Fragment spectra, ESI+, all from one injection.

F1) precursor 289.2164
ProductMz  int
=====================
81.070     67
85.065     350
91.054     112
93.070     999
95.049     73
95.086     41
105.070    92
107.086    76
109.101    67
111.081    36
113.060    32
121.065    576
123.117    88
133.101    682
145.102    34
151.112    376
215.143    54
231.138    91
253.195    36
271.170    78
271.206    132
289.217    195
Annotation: Fragment formulas: 133.101 C10H13+, 93.070 C7H9+. Ion formula C19H29O2+; adduct and structure open. Observed at 615 s.

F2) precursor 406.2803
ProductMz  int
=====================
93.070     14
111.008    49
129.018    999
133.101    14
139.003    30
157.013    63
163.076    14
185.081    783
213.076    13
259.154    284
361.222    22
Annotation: C20H40NO7+; most likely C20H36O7 as [M+NH4]+. No structure assigned. Observed at 637 s.
Possible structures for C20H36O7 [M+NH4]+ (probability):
- CCCCCCOC(=O)C(O)(CC(=O)OCCCC)CC(=O)OCCCC, p=28%
- CCCCCCOC(=O)CC(O)(CC(=O)OCCCC)C(=O)OCCCC (in silico), p=15%
- tributyl 2-ethoxypropane-1,2,3-tricarboxylate, CCCCOC(=O)CC(CC(=O)OCCCC)(OCC)C(=O)OCCCC, p=4%
- none of these, p=53%

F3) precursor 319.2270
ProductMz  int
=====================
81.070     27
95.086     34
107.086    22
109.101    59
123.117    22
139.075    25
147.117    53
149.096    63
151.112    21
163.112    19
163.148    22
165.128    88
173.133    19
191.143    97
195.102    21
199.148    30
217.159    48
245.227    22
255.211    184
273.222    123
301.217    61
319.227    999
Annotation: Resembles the [M+H-H2O]+ spectrum of 7-hydroxy-1,4a-dimethyl-9-oxo-7-propan-2-yl-2,3,4,4b,5,6,10,10a-octahydrophenanthrene-1-carboxylic acid (CC(C)C1(O)C=C2C(=O)CC3C(C)(C(=O)O)CCCC3(C)C2CC1, m/z 317.2111); the precursor differs by +H2. That gives C20H31O3+. Most simply two more hydrogens (a reduced form), position undetermined. The scaffold is a hypothesis. Observed at 629 s.

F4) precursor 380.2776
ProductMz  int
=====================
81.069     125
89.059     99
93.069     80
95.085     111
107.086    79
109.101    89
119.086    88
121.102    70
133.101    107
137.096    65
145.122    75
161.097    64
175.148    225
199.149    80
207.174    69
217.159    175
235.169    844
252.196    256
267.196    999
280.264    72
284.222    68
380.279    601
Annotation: Ion formula C20H39NNaO4+; adduct and structure open. This ion alone may not settle the call. Observed at 635 s.

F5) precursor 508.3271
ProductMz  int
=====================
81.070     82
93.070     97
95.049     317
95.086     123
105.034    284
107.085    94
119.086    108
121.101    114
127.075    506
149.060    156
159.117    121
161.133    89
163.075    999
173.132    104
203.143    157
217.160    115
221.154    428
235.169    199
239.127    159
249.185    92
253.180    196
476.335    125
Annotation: Ion formula C28H46NO7+; adduct and structure open. Observed at 641 s.

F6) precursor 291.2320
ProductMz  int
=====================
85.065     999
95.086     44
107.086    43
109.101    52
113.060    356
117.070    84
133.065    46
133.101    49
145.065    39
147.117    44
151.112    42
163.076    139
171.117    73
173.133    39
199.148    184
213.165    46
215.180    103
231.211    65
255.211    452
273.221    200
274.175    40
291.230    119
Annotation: Fragments: 273.221 C19H29O+, 255.211 C19H27+, 215.180 C16H23+, 163.076 C10H11O2+, 113.060 C6H9O2+, 85.065 C5H9O+. Ion formula C19H31O2+; adduct and structure open. Observed at 651 s.

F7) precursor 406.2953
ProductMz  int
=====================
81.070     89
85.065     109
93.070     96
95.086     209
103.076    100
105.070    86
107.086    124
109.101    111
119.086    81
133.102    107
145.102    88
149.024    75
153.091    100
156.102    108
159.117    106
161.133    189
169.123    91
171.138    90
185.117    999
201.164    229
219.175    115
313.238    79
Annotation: Best ion formula, uncertain: C24H40NO4+. Observed at 655 s.

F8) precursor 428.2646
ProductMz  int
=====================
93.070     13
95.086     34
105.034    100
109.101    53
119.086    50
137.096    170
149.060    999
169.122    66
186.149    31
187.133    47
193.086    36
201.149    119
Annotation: Main product ions: 201.149 C11H21O3+, 149.060 C9H9O2+, 137.096 C9H13O+. Ion formula C22H38NO7+; adduct and structure open. Observed at 627 s.

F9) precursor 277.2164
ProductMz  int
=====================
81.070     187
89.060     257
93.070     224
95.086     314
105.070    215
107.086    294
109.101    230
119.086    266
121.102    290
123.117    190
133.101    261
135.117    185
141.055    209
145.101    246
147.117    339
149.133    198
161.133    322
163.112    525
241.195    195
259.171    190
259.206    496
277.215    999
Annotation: Ion formula C18H29O2+; adduct and structure open. May be an in-source fragment. Observed at 620 s.

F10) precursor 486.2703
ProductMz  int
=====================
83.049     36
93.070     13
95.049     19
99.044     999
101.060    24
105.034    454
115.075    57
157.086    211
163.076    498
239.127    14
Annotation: C24H40NO9+ fits the precursor and fragments; [M+NH4]+ of C24H36O9. Structure not assigned. Observed at 620 s.

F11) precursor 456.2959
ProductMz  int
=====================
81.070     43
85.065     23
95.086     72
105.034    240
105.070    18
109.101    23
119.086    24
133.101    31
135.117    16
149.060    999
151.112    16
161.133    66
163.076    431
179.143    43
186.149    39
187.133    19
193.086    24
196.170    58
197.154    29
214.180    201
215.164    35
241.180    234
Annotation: Best ion formula, uncertain: C24H42NO7+. Observed at 625 s.

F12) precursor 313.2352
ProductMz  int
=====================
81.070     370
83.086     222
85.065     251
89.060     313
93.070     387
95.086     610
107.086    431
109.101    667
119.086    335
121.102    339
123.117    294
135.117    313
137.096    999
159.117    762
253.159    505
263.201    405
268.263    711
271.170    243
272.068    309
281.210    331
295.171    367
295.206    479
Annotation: C16H34NaO4+; most likely C16H34O4 as [M+Na]+. No structure assigned. This ion alone may not settle the call. Observed at 629 s.

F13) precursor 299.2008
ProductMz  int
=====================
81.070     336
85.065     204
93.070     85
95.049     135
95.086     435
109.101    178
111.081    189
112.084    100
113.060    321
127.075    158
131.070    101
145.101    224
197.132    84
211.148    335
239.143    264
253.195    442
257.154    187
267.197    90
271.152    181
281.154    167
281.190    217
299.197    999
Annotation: No annotation. Observed at 620 s.

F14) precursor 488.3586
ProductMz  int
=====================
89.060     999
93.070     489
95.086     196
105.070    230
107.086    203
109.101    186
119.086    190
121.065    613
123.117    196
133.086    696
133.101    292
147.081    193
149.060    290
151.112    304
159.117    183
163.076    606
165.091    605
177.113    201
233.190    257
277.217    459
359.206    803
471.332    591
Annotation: C26H50NO7+; most likely C26H46O7 as [M+NH4]+. No structure assigned. Observed at 630 s.
Possible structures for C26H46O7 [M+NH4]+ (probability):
- CC(C)(C)CC(C)(C)c1ccc(OCCOCCOCCOCCOCCOCCO)cc1, p=51%
- none of these, p=49%

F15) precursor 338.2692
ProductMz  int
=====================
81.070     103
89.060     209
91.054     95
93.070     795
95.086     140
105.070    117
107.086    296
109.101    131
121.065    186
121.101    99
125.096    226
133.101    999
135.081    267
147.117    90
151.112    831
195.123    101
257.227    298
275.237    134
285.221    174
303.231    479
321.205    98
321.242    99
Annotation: Assigned ions: 257.227 C19H29+, 151.112 C10H15O+, 133.101 C10H13+, 93.070 C7H9+. C20H36NO3+; most likely C20H32O3 as [M+NH4]+. No structure assigned. Observed at 616 s.

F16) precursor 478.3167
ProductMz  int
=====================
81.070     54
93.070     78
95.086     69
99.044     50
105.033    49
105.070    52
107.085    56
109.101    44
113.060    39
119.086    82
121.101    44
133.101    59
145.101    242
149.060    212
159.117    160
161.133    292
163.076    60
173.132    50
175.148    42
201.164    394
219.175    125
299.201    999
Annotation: Ion formula C27H44NO6+; adduct and structure open. Observed at 650 s.

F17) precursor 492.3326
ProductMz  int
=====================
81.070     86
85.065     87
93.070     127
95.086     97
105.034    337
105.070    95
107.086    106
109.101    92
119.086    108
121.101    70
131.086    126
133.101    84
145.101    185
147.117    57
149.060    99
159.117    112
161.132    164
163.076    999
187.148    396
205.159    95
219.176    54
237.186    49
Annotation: Peaks explained: 187.148 C14H19+, 163.076 C10H11O2+, 105.034 C7H5O+. Ion formula C28H46NO6+; adduct and structure open. Observed at 664 s.

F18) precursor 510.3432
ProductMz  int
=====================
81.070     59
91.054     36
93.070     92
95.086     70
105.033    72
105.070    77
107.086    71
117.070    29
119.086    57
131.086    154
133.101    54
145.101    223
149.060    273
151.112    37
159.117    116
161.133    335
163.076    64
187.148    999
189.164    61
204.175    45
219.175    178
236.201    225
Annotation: Fragment formulas: 236.201 C15H26NO+, 219.175 C15H23O+, 187.148 C14H19+, 161.133 C12H17+, 149.060 C9H9O2+, 145.101 C11H13+. Best ion formula, uncertain: C28H48NO7+. Observed at 664 s.

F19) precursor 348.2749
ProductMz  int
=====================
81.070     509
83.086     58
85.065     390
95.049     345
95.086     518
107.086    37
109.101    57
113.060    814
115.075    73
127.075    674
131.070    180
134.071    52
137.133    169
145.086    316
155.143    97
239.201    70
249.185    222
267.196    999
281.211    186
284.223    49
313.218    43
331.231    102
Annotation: C18H38NO5+; most likely C18H34O5 as [M+NH4]+. No structure assigned. Observed at 624 s.

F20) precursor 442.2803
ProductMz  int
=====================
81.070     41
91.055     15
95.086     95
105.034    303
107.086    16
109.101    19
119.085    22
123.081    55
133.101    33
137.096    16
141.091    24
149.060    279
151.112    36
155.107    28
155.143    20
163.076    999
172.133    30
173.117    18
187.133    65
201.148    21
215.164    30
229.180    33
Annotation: Best ion formula, uncertain: C23H40NO7+. Observed at 640 s.

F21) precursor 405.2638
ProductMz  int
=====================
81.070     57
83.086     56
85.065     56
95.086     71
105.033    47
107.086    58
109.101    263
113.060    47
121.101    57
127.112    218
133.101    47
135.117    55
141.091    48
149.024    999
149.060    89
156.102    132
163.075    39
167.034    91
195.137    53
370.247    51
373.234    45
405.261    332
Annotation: C24H37O5+; most likely C24H36O5 as [M+H]+. No structure assigned. Likely class: Benzene and substituted derivatives. Observed at 633 s.
Possible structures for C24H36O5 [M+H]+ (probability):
- 2-O-octanoyl 1-O-octyl benzene-1,2-dicarboxylate, CCCCCCCCOC(=O)c1ccccc1C(=O)OC(=O)CCCCCCC, p=7%
- CCCCC(CC)COC(=O)c1ccccc1C(=O)OCC(CC)CCC(C)=O (in silico), p=5%
- CCCCCCCCOC(=O)c1ccccc1C(=O)OCCCCCCCC=O (in silico), p=3%
- none of these, p=85%

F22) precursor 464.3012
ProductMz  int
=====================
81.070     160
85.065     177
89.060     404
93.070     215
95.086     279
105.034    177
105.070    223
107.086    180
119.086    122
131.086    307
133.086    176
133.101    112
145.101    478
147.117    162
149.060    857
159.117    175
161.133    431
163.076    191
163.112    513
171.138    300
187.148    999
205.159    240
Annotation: Assigned ions: 187.148 C14H19+, 163.112 C11H15O+, 149.060 C9H9O2+. Ion formula C26H42NO6+; adduct and structure open. Observed at 649 s.

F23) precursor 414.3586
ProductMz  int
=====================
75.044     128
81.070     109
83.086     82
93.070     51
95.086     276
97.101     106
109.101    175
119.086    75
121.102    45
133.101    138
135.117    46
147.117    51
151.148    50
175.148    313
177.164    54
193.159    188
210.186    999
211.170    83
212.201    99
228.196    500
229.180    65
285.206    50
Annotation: Assigned ions: 228.196 C13H26NO2+, 210.186 C13H24NO+, 175.148 C13H19+. Best ion formula, uncertain: C24H48NO4+. Observed at 676 s.

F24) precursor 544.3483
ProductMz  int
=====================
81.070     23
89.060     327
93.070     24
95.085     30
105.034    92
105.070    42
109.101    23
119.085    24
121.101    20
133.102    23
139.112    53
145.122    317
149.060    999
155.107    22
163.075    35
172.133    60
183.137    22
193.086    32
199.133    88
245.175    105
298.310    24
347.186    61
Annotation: C28H50NO9+; most likely C28H46O9 as [M+NH4]+. No structure assigned. Observed at 622 s.

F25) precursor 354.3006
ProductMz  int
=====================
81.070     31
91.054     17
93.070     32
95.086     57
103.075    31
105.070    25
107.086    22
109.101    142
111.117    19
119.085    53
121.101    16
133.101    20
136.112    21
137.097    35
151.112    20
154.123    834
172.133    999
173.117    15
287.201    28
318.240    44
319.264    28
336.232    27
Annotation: Fragments: 172.133 C9H18NO2+, 154.123 C9H16NO+, 137.097 C9H13O+, 109.101 C8H13+, 95.086 C7H11+, 81.070 C6H9+. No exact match. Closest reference: GABA-C12:0, CCCCCCCCCCCC(=O)NCCCC(=O)O ([M+H]+ 286.2377), shifted by +68.0626 (+C5H8). So [M+H]+ of C21H39NO3. Treat the relationship as a lead only. Observed at 643 s.

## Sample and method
Source given for the study: environmental samples
MS platform: Q Exactive
Study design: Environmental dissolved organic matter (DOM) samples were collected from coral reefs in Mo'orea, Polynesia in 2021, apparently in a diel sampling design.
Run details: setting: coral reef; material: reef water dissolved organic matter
Dataset: Moorea2021 Diel PearlJam Recharge
Keywords: Coral reefs, DOM
